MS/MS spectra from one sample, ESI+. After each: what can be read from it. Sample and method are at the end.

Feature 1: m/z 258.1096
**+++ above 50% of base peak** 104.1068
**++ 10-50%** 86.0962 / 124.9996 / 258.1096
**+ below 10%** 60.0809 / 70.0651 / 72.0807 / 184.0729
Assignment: No confident match or formula. RT = 107 s

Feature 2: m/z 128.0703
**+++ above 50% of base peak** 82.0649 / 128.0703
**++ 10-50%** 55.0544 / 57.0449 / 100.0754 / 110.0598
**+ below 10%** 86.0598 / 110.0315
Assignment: The ion is C6H10NO2+. (p = 1.00). RT = 108 s

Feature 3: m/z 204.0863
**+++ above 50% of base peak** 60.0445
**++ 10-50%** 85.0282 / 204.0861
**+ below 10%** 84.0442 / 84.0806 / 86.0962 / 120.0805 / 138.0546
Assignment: Main product ions: 86.0962 C5H12N+, 85.0282 C4H5O2+, 84.0806 C5H10N+, 60.0445 C2H6NO+. The ion is C8H14NO5+. (p = 0.99). RT = 100 s.
Possible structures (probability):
  N-Acetyl-glucopyranosylamine, CC(=O)NC1OC(CO)C(O)C(O)C1O as [M+H-H2O]+ (8%)
  CC1=NC2C(O1)OC(CO)C(O)C2O as [M+H]+ (3%)
  CC(=O)NC1C2OCC(O2)C(O)C1O as [M+H]+ (3%)
  other (86%)

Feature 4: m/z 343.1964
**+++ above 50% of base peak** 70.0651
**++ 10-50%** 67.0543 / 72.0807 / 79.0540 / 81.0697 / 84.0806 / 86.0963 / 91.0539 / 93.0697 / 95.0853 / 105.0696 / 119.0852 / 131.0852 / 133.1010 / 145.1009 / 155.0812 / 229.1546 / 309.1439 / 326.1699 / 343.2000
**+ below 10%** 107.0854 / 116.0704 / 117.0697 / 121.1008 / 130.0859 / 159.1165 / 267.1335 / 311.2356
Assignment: Peaks explained: 86.0963 C5H12N+, 70.0651 C4H8N+. Ion C15H27N4O5+, likely [M+H]+ of C15H26N4O5; structure open. (p = 0.95). RT = 103 s

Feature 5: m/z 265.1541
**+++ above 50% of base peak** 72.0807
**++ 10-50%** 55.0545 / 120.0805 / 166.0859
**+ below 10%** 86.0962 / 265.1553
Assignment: Fragment formulas: 120.0805 C8H10N+, 72.0807 C4H10N+. The ion is C14H21N2O3+. Likely class: Carboxylic acids and derivatives. (p = 1.00). RT = 102 s

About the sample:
Source: Mus musculus
Mass spectrometer: Q Exactive
Study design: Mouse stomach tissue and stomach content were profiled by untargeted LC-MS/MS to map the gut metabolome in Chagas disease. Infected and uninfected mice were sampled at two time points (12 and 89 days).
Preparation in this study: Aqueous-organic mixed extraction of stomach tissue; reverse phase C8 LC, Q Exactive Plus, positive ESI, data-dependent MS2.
This injection: material: stomach tissue; time: 89 days; health: Chagas disease (infected); stomach position: left; method: C8 reverse phase, positive ESI, Q Exactive Plus, ddMS2
Title: Mice GIMap Stomach Positive
